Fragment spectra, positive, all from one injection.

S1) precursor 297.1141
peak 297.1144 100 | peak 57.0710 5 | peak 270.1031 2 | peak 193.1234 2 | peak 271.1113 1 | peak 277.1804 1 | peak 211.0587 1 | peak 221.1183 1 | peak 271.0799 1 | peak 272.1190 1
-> Not annotated. Retention 557 s.

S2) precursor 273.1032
peak 273.1030 100 "C18H13N2O+ precursor" | peak 128.0506 1 "C9H6N+" | peak 245.1083 1 "C17H13N2+ loss of CO" | peak 255.0923 1 "C18H11N2+ loss of H2O"
-> Likely formula C18H12N2O ([M+H]+, ion C18H13N2O+). Estimated probability 0.97. Retention 519 s.
Ranked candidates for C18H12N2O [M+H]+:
- 3-(quinolin-2-ylmethylidene)-1H-indol-2-one, O=C1Nc2ccccc2C1=Cc1ccc2ccccc2n1 0.21
- 2-quinolin-2-ylquinolin-3-ol, Oc1cc2ccccc2nc1-c1ccc2ccccc2n1 0.04
- something else 0.75

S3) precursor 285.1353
peak 160.0874 100 "C9H10N3+" | peak 186.1033 98 "C11H12N3+ loss of C4H5NO2" | peak 285.1355 80 "C15H17N4O2+ precursor" | peak 126.0556 44 "C6H8NO2+" | peak 145.0765 20 "C9H9N2+" | peak 186.0667 20 "C10H8N3O+ loss of C5H9NO" | peak 144.0685 15 "C9H8N2+•" | peak 243.1248 14 "C13H15N4O+ loss of C2H2O" | peak 143.0608 11 "C9H7N2+" | peak 158.0719 11 "C9H8N3+" | peak 187.1065 11 | peak 270.1031 8 | peak 161.0909 7 | peak 198.1038 7 "C12H12N3+ loss of C3H5NO2" | peak 97.0770 5 "C5H9N2+" | peak 226.0979 5 "C13H12N3O+ loss of C2H5NO" | peak 267.1241 4 | peak 241.1088 3 | peak 98.0608 2 | peak 56.0506 2 | peak 169.0767 2 | peak 157.0765 1 | peak 244.1279 1 | peak 127.0590 1 | peak 107.8876 1 | peak 257.2264 1 | peak 176.0838 1 | peak 155.2044 1 | peak 122.9462 1 | peak 87.1049 1
-> Formula C15H16N4O2 ([M+H]+), rings plus double bonds: 10. No structure assigned. Retention 451 s.

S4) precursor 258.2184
peak 258.2184 100 "C13H28N3O2+ precursor" | peak 128.1075 77 "C7H14NO+" | peak 100.0765 73 "C5H10NO+" | peak 114.0919 32 "C6H12NO+" | peak 142.1231 8 "C8H16NO+" | peak 241.1918 6 "C13H25N2O2+ loss of NH3" | peak 129.1109 5 | peak 240.2075 5 "C13H26N3O+ loss of H2O" | peak 101.0798 5 | peak 72.0817 2 | peak 198.1614 2 | peak 115.0953 2 | peak 58.0662 2 | peak 157.0136 2 | peak 216.1713 1 | peak 181.1679 1 | peak 171.1494 1 | peak 72.0455 1 | peak 190.0602 1 | peak 105.0237 1 | peak 151.9017 1 | peak 123.9262 1 | peak 84.9835 1 | peak 95.0784 1 | peak 87.0101 1
-> Likely formula C13H27N3O2 ([M+H]+, ion C13H28N3O2+). Estimated probability 0.85. Retention 93 s.
Ranked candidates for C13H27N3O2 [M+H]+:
- CCCC(=O)NCCCCNCCCNC(C)=O (in silico) 0.12
- CCCC(=O)NCCCNCCCCNC(C)=O (in silico) 0.07
- something else 0.81

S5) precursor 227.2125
peak 227.2125 100 "C13H27N2O+ precursor" | peak 154.1231 61 "C9H16NO+ loss of C4H11N" | peak 123.1174 45 "C9H15+" | peak 58.0662 37 "C3H8N+" | peak 84.0817 36 "C5H10N+" | peak 210.1860 25 "C13H24NO+ loss of NH3" | peak 155.1265 6 | peak 88.0765 5 "C4H10NO+" | peak 124.1211 2 | peak 211.1904 1 | peak 214.7654 1 | peak 50.9951 1
-> Likely formula C13H26N2O ([M+H]+, ion C13H27N2O+). Estimated probability 0.99. Retention 380 s.
Ranked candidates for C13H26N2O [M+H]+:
- 2-methyl-N-(2,2,6,6-tetramethylpiperidin-4-yl)propanamide, CC(C)C(=O)NC1CC(C)(C)NC(C)(C)C1 0.25
- N-(2,2,6,6-tetramethylpiperidin-4-yl)butanamide, CCCC(=O)NC1CC(C)(C)NC(C)(C)C1 0.20
- something else 0.55

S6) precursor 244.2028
peak 114.0920 100 "C6H12NO+" | peak 244.2027 94 "C12H26N3O2+ precursor" | peak 100.0765 72 "C5H10NO+" | peak 186.1132 20 | peak 228.1351 16 | peak 128.1075 11 "C7H14NO+" | peak 158.0928 11 "C6H12N3O2+ loss of C6H14" | peak 227.1762 9 "C12H23N2O2+ loss of NH3" | peak 175.1195 9 | peak 185.1292 8 "C9H17N2O2+ loss of C3H9N" | peak 172.1087 7 "C7H14N3O2+ loss of C5H12" | peak 115.0953 6 | peak 116.0711 6 "C5H10NO2+" | peak 70.0662 6 "C4H8N+" | peak 115.0872 4 "C5H11N2O+" | peak 83.0612 4 | peak 101.0798 4 | peak 226.1925 4 | peak 72.0818 2 | peak 86.0608 2 | peak 113.0716 2 | peak 112.0876 2 | peak 130.0865 2 | peak 84.0452 1 | peak 134.0815 1 | peak 131.1298 1 | peak 126.0919 1 | peak 140.1077 1
-> Composition C12H26N3O2+; not identified further. Estimated probability 0.97. Retention 92 s.

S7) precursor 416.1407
peak 287.1298 100 "C13H14FN7+•" | peak 272.1189 74 | peak 416.1433 45 "C17H16F2N9O2+ precursor" | peak 247.1236 32 | peak 145.0765 31 "C9H9N2+" | peak 130.0656 20 "C9H8N+" | peak 288.1333 16 | peak 259.1238 15 | peak 273.1227 12 | peak 233.1080 11 | peak 144.0686 9 | peak 398.1297 9 "C17H14F2N9O+ loss of H2O" | peak 231.0925 7 | peak 388.1455 6 "C16H16F2N9O+ loss of CO" | peak 248.1270 5 | peak 270.1031 4 | peak 287.0964 3 | peak 399.1291 3 | peak 272.0939 3 | peak 399.1606 3 | peak 170.0716 2 | peak 143.0608 2 | peak 146.0798 2 | peak 260.1274 2 | peak 234.1157 2 | peak 372.1516 2 | peak 104.0458 2 | peak 271.1098 1 | peak 232.0974 1 | peak 131.0690 1
-> Formula C17H15F2N9O2 ([M+H]+), rings plus double bonds: 14. No structure assigned. Retention 565 s.

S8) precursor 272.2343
peak 272.2341 100 "C14H30N3O2+ precursor" | peak 128.1076 86 "C7H14NO+" | peak 114.0920 75 "C6H12NO+" | peak 255.2070 7 "C14H27N2O2+ loss of NH3" | peak 142.1233 7 "C8H16NO+" | peak 100.0767 5 "C5H10NO+" | peak 244.2027 4 "C12H26N3O2+ loss of C2H4" | peak 254.2236 3 | peak 129.1113 3 | peak 115.0951 2 | peak 198.1612 2 | peak 130.9449 2 | peak 189.8602 2 | peak 134.0282 2 | peak 69.1006 2
-> Composition C14H30N3O2+; not identified further. Estimated probability 0.98. Retention 378 s.

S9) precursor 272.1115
peak 272.1108 100 "C16H18NOS+ precursor" | peak 161.0966 15 "C11H13O+" | peak 133.0653 14 "C9H9O+" | peak 112.0222 3 "C5H6NS+" | peak 162.1053 2 "C11H14O+•" | peak 105.0706 2 "C8H9+" | peak 238.1232 1 "C16H16NO+ loss of H2S" | peak 255.0917 1 | peak 162.0991 1 | peak 134.0685 1
-> Best ion formula, uncertain: C16H18NOS+. Estimated probability 0.85. Retention 598 s.

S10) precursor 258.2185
peak 128.1075 100 "C7H14NO+" | peak 258.2184 93 "C13H28N3O2+ precursor" | peak 100.0765 39 "C5H10NO+" | peak 241.1917 6 "C13H25N2O2+ loss of NH3" | peak 114.0918 5 "C6H12NO+" | peak 129.1112 5 | peak 142.1235 5 "C8H16NO+" | peak 139.0031 5 | peak 240.2075 2 | peak 157.0135 2 | peak 185.0450 1 | peak 167.0341 1 | peak 156.1411 1
-> Likely formula C13H27N3O2 ([M+H]+, ion C13H28N3O2+). Estimated probability 0.85. Retention 360 s.
Ranked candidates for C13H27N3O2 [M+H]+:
- CCCC(=O)NCCCCNCCCNC(C)=O (in silico) 0.12
- CCCC(=O)NCCCNCCCCNC(C)=O (in silico) 0.07
- something else 0.81

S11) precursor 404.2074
peak 105.0706 100 "C8H9+" | peak 121.0653 50 "C8H9O+" | peak 69.0345 16 "C4H5O+" | peak 106.0741 9 | peak 129.0551 6 "C6H9O3+" | peak 122.0686 4 | peak 402.1344 4 | peak 111.0447 4 "C6H7O2+" | peak 93.0706 3 | peak 147.0654 3 | peak 202.2179 3 | peak 385.1546 3 | peak 278.1795 3 | peak 91.0398 3 | peak 252.1598 2 | peak 233.8809 2 | peak 83.8935 2 | peak 391.0076 2 | peak 240.0663 2 | peak 76.0233 2 | peak 53.0154 2
-> Likely formula C22H26O6 ([M+NH4]+, ion C22H30NO6+). Estimated probability 0.95. Retention 558 s.
Ranked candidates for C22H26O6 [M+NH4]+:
- Cc1ccc(C2OC3COC(c4ccc(C)cc4)OC3C(C(O)CO)O2)cc1 0.47
- Cc1ccc(C2OCC(C(O)C(O)C3COC(c4ccc(C)cc4)O3)O2)cc1 0.09
- Cc1ccccc1C1OC2COC(c3ccccc3C)OC2C(C(O)CO)O1 0.04
- Cc1ccc(C2OCC(C3OC(c4ccc(C)cc4)OC3C(O)CO)O2)cc1 0.03
- something else 0.37

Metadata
Organism: Homo sapiens
Mass spectrometer: Q Exactive
Study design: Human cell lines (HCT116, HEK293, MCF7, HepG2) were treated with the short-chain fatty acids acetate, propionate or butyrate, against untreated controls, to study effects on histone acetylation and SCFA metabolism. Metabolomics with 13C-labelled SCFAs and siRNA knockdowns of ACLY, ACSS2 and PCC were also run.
This injection: material: cultured cells
Data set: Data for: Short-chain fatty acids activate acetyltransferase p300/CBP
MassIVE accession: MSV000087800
